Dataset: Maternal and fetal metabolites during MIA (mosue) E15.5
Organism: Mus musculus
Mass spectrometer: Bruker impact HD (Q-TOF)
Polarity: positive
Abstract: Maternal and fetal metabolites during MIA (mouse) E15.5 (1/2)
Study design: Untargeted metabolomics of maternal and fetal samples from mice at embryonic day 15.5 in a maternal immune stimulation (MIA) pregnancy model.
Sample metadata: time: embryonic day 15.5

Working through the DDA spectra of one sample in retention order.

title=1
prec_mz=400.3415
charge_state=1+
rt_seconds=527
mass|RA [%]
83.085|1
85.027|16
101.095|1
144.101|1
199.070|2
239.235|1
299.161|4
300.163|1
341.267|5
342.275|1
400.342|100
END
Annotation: Lipid: CAR 16:0 (C23H45NO4, [M+H]+).
Peak formulas, by exact mass: 83.085 C6H11+ | 85.027 C4H5O2+ | 101.095 C6H13O+ | 144.101 C7H14NO2+ | 239.235 C16H31O+ | 341.267 C20H37O4+ loss of C3H9N | 400.342 C23H46NO4+ precursor

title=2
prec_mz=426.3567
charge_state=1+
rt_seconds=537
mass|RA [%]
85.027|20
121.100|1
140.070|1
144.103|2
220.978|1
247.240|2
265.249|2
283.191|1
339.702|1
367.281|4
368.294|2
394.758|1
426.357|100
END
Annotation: The ion is C25H48NO4+. Likely class: Fatty Acyls.
Peak formulas, by exact mass: 85.027 C4H5O2+ | 121.100 C9H13+ | 140.070 C7H10NO2+ | 247.240 C18H31+ | 367.281 C22H39O4+ loss of C3H9N | 426.357 C25H48NO4+ precursor

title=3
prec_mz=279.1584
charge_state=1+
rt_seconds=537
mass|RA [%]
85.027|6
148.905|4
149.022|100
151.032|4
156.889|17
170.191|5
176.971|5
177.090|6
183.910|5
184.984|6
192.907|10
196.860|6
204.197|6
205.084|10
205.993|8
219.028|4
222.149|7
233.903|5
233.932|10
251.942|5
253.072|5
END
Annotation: C16H23O4+; most likely C16H22O4 as [M+H]+. No structure assigned. Likely class: Benzene and substituted derivatives.
Peak formulas, by exact mass: 149.022 C8H5O3+ | 177.090 C11H13O2+ | 205.084 C12H13O3+ loss of C4H10O
Chance of each structure for C16H22O4 [M+H]+: Dibutyl phthalate, CCCCOC(=O)c1ccccc1C(=O)OCCCC: 36% | Octyl hydrogen phthalate, CCCCCCCCOC(=O)c1ccccc1C(=O)O: 4% | Diisobutyl phthalate, CC(C)COC(=O)c1ccccc1C(=O)OCC(C)C: 3% | not listed: 57%

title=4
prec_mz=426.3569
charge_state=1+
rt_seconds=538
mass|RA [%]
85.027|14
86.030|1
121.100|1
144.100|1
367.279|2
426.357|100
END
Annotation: The ion is C25H48NO4+. Likely class: Fatty Acyls.
Peak formulas, by exact mass: 85.027 C4H5O2+ | 121.100 C9H13+ | 144.100 C7H14NO2+ | 426.357 C25H48NO4+ precursor

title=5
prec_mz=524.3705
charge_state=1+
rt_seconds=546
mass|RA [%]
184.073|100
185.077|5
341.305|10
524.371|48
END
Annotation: The ion is C26H55NO7P+. Likely class: Glycerophospholipids.
Peak formulas, by exact mass: 184.073 C5H15NO4P+ | 341.305 C24H39N+• | 524.371 C26H55NO7P+ precursor

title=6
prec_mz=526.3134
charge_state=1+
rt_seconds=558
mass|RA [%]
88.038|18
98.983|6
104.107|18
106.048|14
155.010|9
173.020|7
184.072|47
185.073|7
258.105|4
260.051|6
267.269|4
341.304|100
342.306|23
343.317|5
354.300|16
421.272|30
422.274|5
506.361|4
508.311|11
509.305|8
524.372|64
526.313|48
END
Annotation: Lipid LPS 18:0 (C24H48NO9P, [M+H]+); chains and positions are not fixed.
Peak formulas, by exact mass: 88.038 C3H6NO2+ | 98.983 H4O4P+ | 104.107 C5H14NO+ | 155.010 C3H8O5P+ | 173.020 C3H10O6P+ | 184.072 C5H15NO4P+ | 260.051 C6H15NO8P+ | 341.304 C21H41O3+ | 343.317 C21H43O3+ | 354.300 C21H40NO3+ | 526.313 C24H49NO9P+ precursor

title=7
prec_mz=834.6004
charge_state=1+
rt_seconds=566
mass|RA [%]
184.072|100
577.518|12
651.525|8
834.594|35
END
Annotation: [M+H]+ of PC 40:6, C48H84NO8P (rule-based lipid annotation). Sum composition; the individual chains are not resolved.
Peak formulas, by exact mass: 184.072 C5H15NO4P+ | 577.518 C37H69O4+ | 834.594 C48H85NO8P+ precursor

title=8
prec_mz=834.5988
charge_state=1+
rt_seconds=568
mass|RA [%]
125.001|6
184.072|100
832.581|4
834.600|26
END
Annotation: PC 40:6, C48H84NO8P, [M+H]+; phosphatidylcholine by its class-specific fragments.
Peak formulas, by exact mass: 184.072 C5H15NO4P+ | 834.600 C48H85NO8P+ precursor

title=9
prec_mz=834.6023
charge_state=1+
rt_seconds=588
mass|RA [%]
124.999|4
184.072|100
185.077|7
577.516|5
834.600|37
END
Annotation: [M+H]+ of PC 40:6, C48H84NO8P (rule-based lipid annotation). Only the total of carbons and double bonds is known.
Peak formulas, by exact mass: 124.999 C2H6O4P+ | 184.072 C5H15NO4P+ | 577.516 C37H69O4+ | 834.600 C48H85NO8P+ precursor

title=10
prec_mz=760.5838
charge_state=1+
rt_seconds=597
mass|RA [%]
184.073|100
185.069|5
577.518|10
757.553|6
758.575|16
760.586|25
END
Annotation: PC 34:1, C42H82NO8P, [M+H]+; phosphatidylcholine by its class-specific fragments.
Peak formulas, by exact mass: 184.073 C5H15NO4P+ | 577.518 C37H69O4+ | 760.586 C42H83NO8P+ precursor

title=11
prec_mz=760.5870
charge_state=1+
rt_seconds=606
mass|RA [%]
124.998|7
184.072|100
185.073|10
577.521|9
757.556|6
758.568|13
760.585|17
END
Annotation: phosphatidylcholine; PC 34:1; C42H82NO8P; [M+H]+.
Peak formulas, by exact mass: 184.072 C5H15NO4P+ | 760.585 C42H83NO8P+ precursor

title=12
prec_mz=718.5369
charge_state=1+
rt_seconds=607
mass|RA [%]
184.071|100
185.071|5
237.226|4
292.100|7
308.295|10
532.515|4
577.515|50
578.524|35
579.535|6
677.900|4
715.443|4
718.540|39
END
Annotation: The ion is C39H77NO8P+. Likely class: Glycerophospholipids.
Peak formulas, by exact mass: 184.071 C5H15NO4P+ | 308.295 C20H38NO+ | 577.515 C37H69O4+ | 578.524 C33H73NO4P+ | 718.540 C39H77NO8P+ precursor

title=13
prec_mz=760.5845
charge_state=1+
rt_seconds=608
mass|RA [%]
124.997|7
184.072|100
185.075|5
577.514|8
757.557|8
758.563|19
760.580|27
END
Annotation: phosphatidylcholine; PC 34:1; C42H82NO8P; [M+H]+.
Peak formulas, by exact mass: 184.072 C5H15NO4P+ | 577.514 C37H69O4+ | 760.580 C42H83NO8P+ precursor

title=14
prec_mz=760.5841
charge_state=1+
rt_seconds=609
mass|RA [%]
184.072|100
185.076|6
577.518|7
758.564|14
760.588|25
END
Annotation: [M+H]+ of PC 34:1, C42H82NO8P (rule-based lipid annotation).
Peak formulas, by exact mass: 184.072 C5H15NO4P+ | 577.518 C37H69O4+ | 760.588 C42H83NO8P+ precursor

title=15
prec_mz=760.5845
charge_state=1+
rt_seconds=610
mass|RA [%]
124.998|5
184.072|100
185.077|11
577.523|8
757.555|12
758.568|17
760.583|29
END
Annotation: Fragments are those of a phosphatidylcholine. Mass fits PC 34:1, C42H82NO8P, as [M+H]+. Sum composition; the individual chains are not resolved.
Peak formulas, by exact mass: 124.998 C2H6O4P+ | 184.072 C5H15NO4P+ | 760.583 C42H83NO8P+ precursor

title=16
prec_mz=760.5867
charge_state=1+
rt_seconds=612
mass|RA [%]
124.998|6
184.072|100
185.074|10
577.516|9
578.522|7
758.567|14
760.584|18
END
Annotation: [M+H]+ of PC 34:1, C42H82NO8P (rule-based lipid annotation).
Peak formulas, by exact mass: 184.072 C5H15NO4P+ | 577.516 C37H69O4+ | 578.522 C33H73NO4P+ | 760.584 C42H83NO8P+ precursor

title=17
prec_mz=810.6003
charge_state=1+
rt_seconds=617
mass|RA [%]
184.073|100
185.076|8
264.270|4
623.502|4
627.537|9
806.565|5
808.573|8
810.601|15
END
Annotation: C46H85NO8P+; most likely C46H84NO8P as [M+H]+. No structure assigned. Likely class: Glycerophospholipids.
Peak formulas, by exact mass: 184.073 C5H15NO4P+ | 810.601 C46H85NO8P+ precursor

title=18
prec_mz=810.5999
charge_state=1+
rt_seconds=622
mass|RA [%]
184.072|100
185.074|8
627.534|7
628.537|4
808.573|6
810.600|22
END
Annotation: C46H85NO8P+; most likely C46H84NO8P as [M+H]+. No structure assigned. Likely class: Glycerophospholipids.
Peak formulas, by exact mass: 184.072 C5H15NO4P+ | 628.537 C37H75NO4P+ | 810.600 C46H85NO8P+ precursor
